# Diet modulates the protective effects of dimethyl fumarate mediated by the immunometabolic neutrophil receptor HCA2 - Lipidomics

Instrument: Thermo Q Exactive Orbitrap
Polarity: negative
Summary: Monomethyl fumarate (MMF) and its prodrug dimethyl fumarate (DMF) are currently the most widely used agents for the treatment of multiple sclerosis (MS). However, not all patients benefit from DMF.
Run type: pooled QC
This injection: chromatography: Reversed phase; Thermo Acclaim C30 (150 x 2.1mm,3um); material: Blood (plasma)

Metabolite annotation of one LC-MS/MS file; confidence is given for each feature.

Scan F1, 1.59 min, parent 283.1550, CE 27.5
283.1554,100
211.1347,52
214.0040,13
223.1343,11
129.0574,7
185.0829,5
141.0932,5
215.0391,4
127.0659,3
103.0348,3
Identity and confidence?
The ion is C15H23O5-.
Peak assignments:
  129.0574 C6H9O3-
  141.0932 C8H13O2-
  185.0829 C9H13O4-
  211.1347 C12H19O3-
  223.1343 C13H19O3-
  283.1554 precursor

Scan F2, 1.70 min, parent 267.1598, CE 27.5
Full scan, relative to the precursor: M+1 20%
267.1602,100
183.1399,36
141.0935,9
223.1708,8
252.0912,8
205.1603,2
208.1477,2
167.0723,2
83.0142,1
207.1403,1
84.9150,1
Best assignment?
C15H23O4-; most likely C15H24O4 as [M-H]-. No structure assigned.
Peak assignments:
  141.0935 C8H13O2-
  167.0723 C9H11O3-
  183.1399 C11H19O2-
  205.1603 C14H21O-
  223.1708 C14H23O2-
  267.1602 precursor

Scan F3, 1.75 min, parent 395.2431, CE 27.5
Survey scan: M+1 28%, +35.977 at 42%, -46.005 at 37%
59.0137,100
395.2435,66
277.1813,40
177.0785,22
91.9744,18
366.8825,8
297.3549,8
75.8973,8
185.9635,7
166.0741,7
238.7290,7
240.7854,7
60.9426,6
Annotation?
The ion is C22H35O6-.
Peak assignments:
  59.0137 C2H3O2-
  177.0785 C7H13O5-
  277.1813 C17H25O3-
  395.2435 precursor

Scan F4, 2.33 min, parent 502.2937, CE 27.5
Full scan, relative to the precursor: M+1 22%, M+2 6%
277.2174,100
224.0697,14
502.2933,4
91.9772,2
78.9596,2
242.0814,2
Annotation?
C25H45NO7P-; most likely C25H46NO7P as [M-H]-. No structure assigned. Likely class: Glycerophospholipids.
Structure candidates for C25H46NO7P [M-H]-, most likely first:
  CCC=CCC=CCC=CCCCCCCCC(=O)OCC(O)COP(=O)(O)OCCN(C)C (0.43)
  something else (0.57)
Peak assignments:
  224.0697 C7H15NO5P-
  277.2174 C18H29O2-
  502.2933 precursor

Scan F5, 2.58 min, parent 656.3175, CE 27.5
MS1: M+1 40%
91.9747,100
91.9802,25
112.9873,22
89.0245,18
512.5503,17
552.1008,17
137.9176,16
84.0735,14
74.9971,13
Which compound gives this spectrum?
The ion is C30H52NNaO11P-. Another ion of the same compound would help confirm this.
Peak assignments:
  89.0245 C3H5O3-

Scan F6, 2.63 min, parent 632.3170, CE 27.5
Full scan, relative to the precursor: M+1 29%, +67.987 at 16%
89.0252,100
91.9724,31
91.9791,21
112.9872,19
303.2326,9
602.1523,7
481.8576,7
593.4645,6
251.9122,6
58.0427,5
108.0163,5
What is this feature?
The ion is C28H52NNaO11P-. Another ion of the same compound would help confirm this.
Peak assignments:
  89.0252 C3H5O3-

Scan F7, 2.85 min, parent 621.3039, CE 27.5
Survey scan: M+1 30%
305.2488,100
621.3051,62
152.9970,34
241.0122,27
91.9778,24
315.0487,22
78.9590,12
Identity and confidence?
Fragments are those of a lysophosphatidylinositol. Mass fits LPI 20:3, C29H51O12P, as [M-H]-.
Peak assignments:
  78.9590 O3P-
  152.9970 C3H6O5P-
  241.0122 C6H10O8P-
  305.2488 C20H33O2-
  621.3051 precursor

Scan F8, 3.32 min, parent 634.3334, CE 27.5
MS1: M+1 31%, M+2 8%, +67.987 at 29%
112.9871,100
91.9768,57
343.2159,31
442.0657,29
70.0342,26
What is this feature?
The ion is C28H54NNaO11P-. Another ion of the same compound would help confirm this.

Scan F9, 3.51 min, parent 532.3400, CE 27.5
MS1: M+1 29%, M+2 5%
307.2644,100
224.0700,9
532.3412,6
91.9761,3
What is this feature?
Ion formula probably C27H51NO7P-. Likely class: Glycerophospholipids.
Peak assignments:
  224.0700 C7H15NO5P-
  307.2644 C20H35O2-
  532.3412 precursor

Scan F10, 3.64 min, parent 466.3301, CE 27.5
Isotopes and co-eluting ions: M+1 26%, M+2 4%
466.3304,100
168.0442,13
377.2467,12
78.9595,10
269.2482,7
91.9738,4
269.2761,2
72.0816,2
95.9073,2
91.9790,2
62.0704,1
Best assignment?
C23H49NO6P-; most likely C23H50NO6P as [M-H]-. No structure assigned.
Peak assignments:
  72.0816 C4H10N-
  78.9595 O3P-
  168.0442 C4H11NO4P-
  269.2482 C17H33O2-
  377.2467 C19H38O5P-
  466.3304 precursor

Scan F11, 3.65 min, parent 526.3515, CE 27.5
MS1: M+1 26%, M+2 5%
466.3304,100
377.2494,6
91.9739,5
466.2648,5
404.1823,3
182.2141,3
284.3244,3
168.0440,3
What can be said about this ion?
C25H53NO8P-; most likely C24H52NO6P as [M+HCOO]-. No structure assigned. Likely class: Glycerophospholipids.
Peak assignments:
  377.2494 C19H38O5P-
  466.3304 C23H49NO6P-

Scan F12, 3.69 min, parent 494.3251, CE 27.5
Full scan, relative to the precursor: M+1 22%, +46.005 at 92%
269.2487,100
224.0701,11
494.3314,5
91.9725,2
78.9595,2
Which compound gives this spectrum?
C24H49NO7P-; most likely C24H50NO7P as [M-H]-. No structure assigned. Likely class: Glycerophospholipids.
Peak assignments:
  224.0701 C7H15NO5P-
  269.2487 C17H33O2-
  494.3314 precursor

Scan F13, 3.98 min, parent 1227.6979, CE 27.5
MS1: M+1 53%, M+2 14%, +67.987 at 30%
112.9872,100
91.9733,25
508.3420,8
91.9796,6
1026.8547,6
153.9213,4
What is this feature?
No annotation.

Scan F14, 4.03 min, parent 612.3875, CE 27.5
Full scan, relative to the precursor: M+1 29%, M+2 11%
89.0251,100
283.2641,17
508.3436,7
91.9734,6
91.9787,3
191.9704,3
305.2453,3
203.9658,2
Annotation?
The ion is C29H59NO10P-. Another ion of the same compound would help confirm this.
Peak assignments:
  89.0251 C3H5O3-
  283.2641 C18H35O2-
  508.3436 C25H51NO7P-

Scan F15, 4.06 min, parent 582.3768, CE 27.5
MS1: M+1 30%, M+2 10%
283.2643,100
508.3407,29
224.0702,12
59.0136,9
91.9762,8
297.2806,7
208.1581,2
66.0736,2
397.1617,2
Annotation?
The ion is C28H57NO9P-. Likely class: Glycerophospholipids.
Peak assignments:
  59.0136 C2H3O2-
  224.0702 C7H15NO5P-
  283.2643 C18H35O2-
  297.2806 C19H37O2-
  508.3407 C25H51NO7P-

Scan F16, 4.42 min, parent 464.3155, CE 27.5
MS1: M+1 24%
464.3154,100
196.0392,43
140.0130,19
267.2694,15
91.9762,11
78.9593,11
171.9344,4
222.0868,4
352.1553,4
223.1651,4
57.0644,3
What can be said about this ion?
The ion is C23H47NO6P-. Likely class: Glycerophospholipids.
Peak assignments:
  78.9593 O3P-
  140.0130 C2H7NO4P-
  196.0392 C5H11NO5P-
  267.2694 C18H35O-
  464.3154 precursor

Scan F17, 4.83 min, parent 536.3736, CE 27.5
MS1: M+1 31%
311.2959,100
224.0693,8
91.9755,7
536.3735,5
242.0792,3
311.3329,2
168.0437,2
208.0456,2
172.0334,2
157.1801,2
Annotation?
C27H55NO7P-; most likely C27H56NO7P as [M-H]-. No structure assigned. Likely class: Glycerophospholipids.
Structure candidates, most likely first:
  CCCCCCCCCCCCCCCCCCCC(=O)OCC(O)COP(=O)(O)OCCN(C)C as [M-H]- (0.48)
  CCCCCCCCCCCCCCCCCCOC(=O)CC(O)COP(=O)(O)OCC[N+](C)(C)C as [M-H]- (0.04)
  something else (0.48)
Peak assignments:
  224.0693 C7H15NO5P-
  311.2959 C20H39O2-
  536.3735 precursor

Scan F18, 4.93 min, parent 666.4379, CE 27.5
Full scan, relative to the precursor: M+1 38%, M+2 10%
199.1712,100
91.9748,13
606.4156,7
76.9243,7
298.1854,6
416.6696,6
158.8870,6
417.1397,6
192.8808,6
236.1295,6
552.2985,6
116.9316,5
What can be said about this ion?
Fragments are those of a phosphatidylcholine. Mass fits PC 12:0_12:0, C32H64NO8P, as [M+HCOO]-.
Peak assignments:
  199.1712 C12H23O2-
  236.1295 C13H18NO3-
  552.2985 C25H47NO10P-
  606.4156 C31H61NO8P-

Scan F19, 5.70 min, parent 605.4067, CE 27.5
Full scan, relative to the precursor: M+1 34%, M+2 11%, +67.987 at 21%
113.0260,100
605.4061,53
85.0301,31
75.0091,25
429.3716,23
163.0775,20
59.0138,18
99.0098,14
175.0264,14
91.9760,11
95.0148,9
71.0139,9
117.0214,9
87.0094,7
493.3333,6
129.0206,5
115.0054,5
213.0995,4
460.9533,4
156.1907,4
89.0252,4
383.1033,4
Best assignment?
C35H57O8-; most likely C35H58O8 as [M-H]-. No structure assigned.
Structure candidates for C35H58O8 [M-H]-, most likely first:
  Cc1c(C)c2c(c(C)c1OC1OC(C(=O)O)C(O)C(O)C1O)CCC(C)(CCCC(C)CCCC(C)CCCC(C)C)O2 (in silico) (0.19)
  something else (0.81)
Peak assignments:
  59.0138 C2H3O2-
  71.0139 C3H3O2-
  75.0091 C2H3O3-
  85.0301 C4H5O2-
  87.0094 C3H3O3-
  95.0148 C5H3O2-
  99.0098 C4H3O3-
  113.0260 C5H5O3-
  129.0206 C5H5O4-
  163.0775 C10H11O2-
  175.0264 C6H7O6-
  213.0995 C7H17O7-
  493.3333 C32H45O4-
  605.4061 precursor

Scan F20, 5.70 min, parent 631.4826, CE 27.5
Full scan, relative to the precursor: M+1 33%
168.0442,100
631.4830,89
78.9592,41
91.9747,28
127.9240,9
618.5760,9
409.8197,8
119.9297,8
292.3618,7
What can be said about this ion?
[M-H]- of SM 29:1;O2, C34H69N2O6P.
Peak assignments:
  78.9592 O3P-
  168.0442 C4H11NO4P-
  631.4830 precursor

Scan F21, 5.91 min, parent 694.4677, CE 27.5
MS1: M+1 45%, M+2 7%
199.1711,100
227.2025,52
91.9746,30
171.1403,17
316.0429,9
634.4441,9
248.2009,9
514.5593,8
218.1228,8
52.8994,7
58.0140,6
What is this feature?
phosphatidylcholine; PC 12:0_14:0; C34H68NO8P; [M+HCOO]-.
Peak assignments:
  171.1403 C10H19O2-
  199.1711 C12H23O2-
  227.2025 C14H27O2-
  634.4441 C33H65NO8P-

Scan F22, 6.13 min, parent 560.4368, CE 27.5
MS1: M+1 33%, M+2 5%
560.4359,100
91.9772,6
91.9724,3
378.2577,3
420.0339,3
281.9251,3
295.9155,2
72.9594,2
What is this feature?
No annotation.

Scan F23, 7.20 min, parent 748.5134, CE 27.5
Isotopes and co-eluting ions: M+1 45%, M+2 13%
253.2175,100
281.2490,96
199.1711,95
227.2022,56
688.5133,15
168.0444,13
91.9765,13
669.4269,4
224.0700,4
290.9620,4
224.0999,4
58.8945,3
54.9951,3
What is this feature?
C39H75NO10P-; most likely C38H74NO8P as [M+HCOO]-. No structure assigned. Likely class: Glycerophospholipids.
Peak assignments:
  168.0444 C4H11NO4P-
  199.1711 C12H23O2-
  224.0700 C7H15NO5P-
  227.2022 C14H27O2-
  253.2175 C16H29O2-
  281.2490 C18H33O2-

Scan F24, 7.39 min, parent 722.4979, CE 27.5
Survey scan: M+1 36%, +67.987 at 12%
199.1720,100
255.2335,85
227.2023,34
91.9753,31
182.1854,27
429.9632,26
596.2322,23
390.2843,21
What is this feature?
C37H73NO10P-; most likely C36H72NO8P as [M+HCOO]-. No structure assigned. Likely class: Glycerophospholipids.
Peak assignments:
  199.1720 C12H23O2-
  227.2023 C14H27O2-
  255.2335 C16H31O2-

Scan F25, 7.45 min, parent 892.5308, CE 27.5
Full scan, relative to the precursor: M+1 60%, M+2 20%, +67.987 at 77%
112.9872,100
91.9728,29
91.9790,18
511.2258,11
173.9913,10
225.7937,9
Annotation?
The ion is C46H80NNaO12P-. Another ion of the same compound would help confirm this.
